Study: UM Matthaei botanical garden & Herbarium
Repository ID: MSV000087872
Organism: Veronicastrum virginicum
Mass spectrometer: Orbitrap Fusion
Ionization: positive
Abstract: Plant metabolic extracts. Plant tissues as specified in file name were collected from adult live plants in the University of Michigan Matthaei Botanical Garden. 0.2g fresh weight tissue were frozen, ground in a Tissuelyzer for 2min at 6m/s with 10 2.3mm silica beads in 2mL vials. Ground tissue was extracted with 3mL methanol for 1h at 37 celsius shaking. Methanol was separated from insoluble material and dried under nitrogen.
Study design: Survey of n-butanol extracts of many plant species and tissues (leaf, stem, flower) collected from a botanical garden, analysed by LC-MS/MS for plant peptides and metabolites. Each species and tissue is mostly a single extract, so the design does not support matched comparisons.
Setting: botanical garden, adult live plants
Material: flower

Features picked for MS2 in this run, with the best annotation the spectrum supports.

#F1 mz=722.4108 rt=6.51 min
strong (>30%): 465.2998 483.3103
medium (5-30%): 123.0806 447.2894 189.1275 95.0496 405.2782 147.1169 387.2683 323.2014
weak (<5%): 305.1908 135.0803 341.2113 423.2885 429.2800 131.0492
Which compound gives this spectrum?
Likely formula C38H56O12 ([M+NH4]+, ion C38H60NO12+). Class: Steroids and steroid derivatives. Confidence 0.96.
Annotated peaks: 95.0496 = C6H7O+; 123.0806 = C8H11O+; 147.1169 = C11H15+; 189.1275 = C13H17O+; 305.1908 = C22H25O+; 323.2014 = C22H27O2+; 387.2683 = C28H35O+; 405.2782 = C28H37O2+; 465.2998 = C30H41O4+; 483.3103 = C30H43O5+
Possible structures for C38H56O12 [M+NH4]+ (probability): CC(=O)OC(C)(C)C=CC(=O)C(C)C1C(O)CC2(C)C3CC=C4C(CC(OC5OC(CO)C(O)C(O)C5O)C(=O)C4(C)C)C3(C)C(=O)CC12C (in silico), p=0.14; CC(=O)OC(C)(C)C=CC(=O)C(C)(O)C1C(O)CC2(C)C3CC=C4C(C=C(OC5OC(CO)C(O)C(O)C5O)C(=O)C4(C)C)C3(C)CCC12C, p=0.04; something else, p=0.82

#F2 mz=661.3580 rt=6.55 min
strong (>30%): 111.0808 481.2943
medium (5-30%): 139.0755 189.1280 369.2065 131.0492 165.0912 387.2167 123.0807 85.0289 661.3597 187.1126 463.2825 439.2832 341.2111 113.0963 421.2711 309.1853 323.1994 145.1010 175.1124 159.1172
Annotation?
Composition C36H53O11+; not identified further. Class: Steroids and steroid derivatives. Confidence 1.00.
Annotated peaks: 85.0289 = C4H5O2+; 111.0808 = C7H11O+; 113.0963 = C7H13O+; 123.0807 = C8H11O+; 139.0755 = C8H11O2+; 145.1010 = C11H13+; 159.1172 = C12H15+; 165.0912 = C10H13O2+; 175.1124 = C12H15O+; 187.1126 = C13H15O+; 189.1280 = C13H17O+; 309.1853 = C21H25O2+; 341.2111 = C22H29O3+; 369.2065 = C23H29O4+; 387.2167 = C23H31O5+; 439.2832 = C28H39O4+; 481.2943 = C30H41O5+; 661.3597 = C36H53O11+ precursor

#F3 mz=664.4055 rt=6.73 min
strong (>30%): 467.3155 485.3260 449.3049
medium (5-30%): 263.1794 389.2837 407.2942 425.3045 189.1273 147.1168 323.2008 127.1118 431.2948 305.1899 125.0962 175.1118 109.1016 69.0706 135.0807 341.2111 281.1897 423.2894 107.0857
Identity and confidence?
Likely formula C36H54O10 ([M+NH4]+, ion C36H58NO10+). Confidence 0.99.
Annotated peaks: 69.0706 = C5H9+; 107.0857 = C8H11+; 109.1016 = C8H13+; 125.0962 = C8H13O+; 127.1118 = C8H15O+; 135.0807 = C9H11O+; 147.1168 = C11H15+; 175.1118 = C12H15O+; 189.1273 = C13H17O+; 263.1794 = C20H23+; 281.1897 = C20H25O+; 305.1899 = C22H25O+; 323.2008 = C22H27O2+; 341.2111 = C22H29O3+; 407.2942 = C28H39O2+; 423.2894 = C28H39O3+; 425.3045 = C28H41O3+; 467.3155 = C30H43O4+; 485.3260 = C30H45O5+

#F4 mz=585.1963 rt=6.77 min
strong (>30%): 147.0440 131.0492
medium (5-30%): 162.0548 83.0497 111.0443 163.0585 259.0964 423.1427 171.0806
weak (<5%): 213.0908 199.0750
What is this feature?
Composition C30H33O12+; not identified further. Confidence 0.99.
Annotated peaks: 83.0497 = C5H7O+; 111.0443 = C6H7O2+; 147.0440 = C9H7O2+; 171.0806 = C12H11O+; 213.0908 = C14H13O2+; 259.0964 = C15H15O4+; 423.1427 = C24H23O7+

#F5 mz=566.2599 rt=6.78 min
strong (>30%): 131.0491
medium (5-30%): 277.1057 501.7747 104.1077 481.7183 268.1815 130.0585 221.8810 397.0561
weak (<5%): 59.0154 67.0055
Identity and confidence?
No confident match or formula.

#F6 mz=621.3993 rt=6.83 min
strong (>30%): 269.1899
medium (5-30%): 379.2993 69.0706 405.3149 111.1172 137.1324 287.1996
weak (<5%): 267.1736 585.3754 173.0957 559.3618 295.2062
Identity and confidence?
Composition C35H57O9+; not identified further. Confidence 0.91.
Annotated peaks: 69.0706 = C5H9+; 111.1172 = C8H15+; 137.1324 = C10H17+; 267.1736 = C19H23O+; 269.1899 = C19H25O+; 379.2993 = C27H39O+

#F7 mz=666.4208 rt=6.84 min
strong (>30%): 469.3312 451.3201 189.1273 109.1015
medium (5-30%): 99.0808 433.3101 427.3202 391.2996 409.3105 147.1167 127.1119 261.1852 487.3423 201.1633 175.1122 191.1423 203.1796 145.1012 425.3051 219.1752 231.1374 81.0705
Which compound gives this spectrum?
Likely formula C36H56O10 ([M+NH4]+, ion C36H60NO10+). Confidence 0.98.
Annotated peaks: 81.0705 = C6H9+; 99.0808 = C6H11O+; 109.1015 = C8H13+; 127.1119 = C8H15O+; 145.1012 = C11H13+; 147.1167 = C11H15+; 175.1122 = C12H15O+; 189.1273 = C13H17O+; 201.1633 = C15H21+; 203.1796 = C15H23+; 219.1752 = C15H23O+; 231.1374 = C15H19O2+; 261.1852 = C17H25O2+; 409.3105 = C28H41O2+; 425.3051 = C28H41O3+; 427.3202 = C28H43O3+; 469.3312 = C30H45O4+; 487.3423 = C30H47O5+

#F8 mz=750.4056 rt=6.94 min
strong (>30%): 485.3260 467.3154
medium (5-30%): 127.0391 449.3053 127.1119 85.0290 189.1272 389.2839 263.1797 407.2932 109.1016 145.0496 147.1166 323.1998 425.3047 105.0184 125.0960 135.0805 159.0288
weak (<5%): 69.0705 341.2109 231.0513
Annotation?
Likely formula C39H56O13 ([M+NH4]+, ion C39H60NO13+). Confidence 0.97.
Annotated peaks: 69.0705 = C5H9+; 85.0290 = C4H5O2+; 105.0184 = C3H5O4+; 109.1016 = C8H13+; 125.0960 = C8H13O+; 127.0391 = C6H7O3+; 127.1119 = C8H15O+; 135.0805 = C9H11O+; 145.0496 = C6H9O4+; 147.1166 = C11H15+; 159.0288 = C6H7O5+; 189.1272 = C13H17O+; 231.0513 = C9H11O7+; 263.1797 = C20H23+; 323.1998 = C22H27O2+; 341.2109 = C22H29O3+; 389.2839 = C28H37O+; 407.2932 = C28H39O2+; 425.3047 = C28H41O3+; 449.3053 = C30H41O3+; 467.3154 = C30H43O4+; 485.3260 = C30H45O5+

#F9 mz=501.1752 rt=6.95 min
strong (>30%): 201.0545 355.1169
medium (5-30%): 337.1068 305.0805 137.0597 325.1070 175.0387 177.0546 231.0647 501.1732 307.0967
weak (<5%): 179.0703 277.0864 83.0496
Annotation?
Composition C26H29O10+; not identified further. Confidence 0.96.
Annotated peaks: 137.0597 = C8H9O2+; 175.0387 = C10H7O3+; 177.0546 = C10H9O3+; 179.0703 = C10H11O3+; 201.0545 = C12H9O3+; 231.0647 = C13H11O4+; 305.0805 = C19H13O4+; 307.0967 = C19H15O4+; 325.1070 = C19H17O5+; 337.1068 = C20H17O5+; 355.1169 = C20H19O6+; 501.1732 = C26H29O10+ precursor

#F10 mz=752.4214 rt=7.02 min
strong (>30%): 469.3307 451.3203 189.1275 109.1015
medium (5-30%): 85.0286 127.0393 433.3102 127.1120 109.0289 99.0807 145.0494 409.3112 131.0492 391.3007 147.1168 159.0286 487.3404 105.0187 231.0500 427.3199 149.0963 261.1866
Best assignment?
Likely formula C39H58O13 ([M+NH4]+, ion C39H62NO13+). Confidence 0.95.
Annotated peaks: 85.0286 = C4H5O2+; 99.0807 = C6H11O+; 105.0187 = C3H5O4+; 109.0289 = C6H5O2+; 109.1015 = C8H13+; 127.0393 = C6H7O3+; 127.1120 = C8H15O+; 145.0494 = C6H9O4+; 147.1168 = C11H15+; 149.0963 = C10H13O+; 159.0286 = C6H7O5+; 189.1275 = C13H17O+; 231.0500 = C9H11O7+; 261.1866 = C17H25O2+; 391.3007 = C28H39O+; 409.3112 = C28H41O2+; 427.3199 = C28H43O3+; 433.3102 = C30H41O2+; 451.3203 = C30H43O3+; 469.3307 = C30H45O4+; 487.3404 = C30H47O5+

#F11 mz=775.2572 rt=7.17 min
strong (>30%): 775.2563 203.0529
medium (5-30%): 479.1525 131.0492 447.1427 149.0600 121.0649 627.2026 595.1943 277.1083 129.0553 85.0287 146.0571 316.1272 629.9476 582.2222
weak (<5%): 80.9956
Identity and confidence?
Likely formula C39H44O15 ([M+Na]+, ion C39H44NaO15+). Another ion of the same compound would help confirm this. Confidence 0.91.
Annotated peaks: 80.9956 = C2H2NaO2+; 85.0287 = C4H5O2+; 121.0649 = C8H9O+; 129.0553 = C6H9O3+; 149.0600 = C9H9O2+; 203.0529 = C6H12NaO6+; 277.1083 = C15H17O5+; 316.1272 = C16H21NaO5+•; 479.1525 = C21H28NaO11+; 582.2222 = C33H35NaO8+•; 595.1943 = C33H32NaO9+; 775.2563 = C39H44NaO15+ precursor

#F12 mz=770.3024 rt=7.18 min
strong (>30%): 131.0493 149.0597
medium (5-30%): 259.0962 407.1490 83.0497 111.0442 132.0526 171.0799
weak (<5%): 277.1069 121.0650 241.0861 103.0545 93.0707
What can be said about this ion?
Likely formula C39H44O15 ([M+NH4]+, ion C39H48NO15+). Confidence 0.98.
Annotated peaks: 83.0497 = C5H7O+; 111.0442 = C6H7O2+; 121.0650 = C8H9O+; 149.0597 = C9H9O2+; 171.0799 = C12H11O+; 259.0962 = C15H15O4+; 277.1069 = C15H17O5+; 407.1490 = C24H23O6+
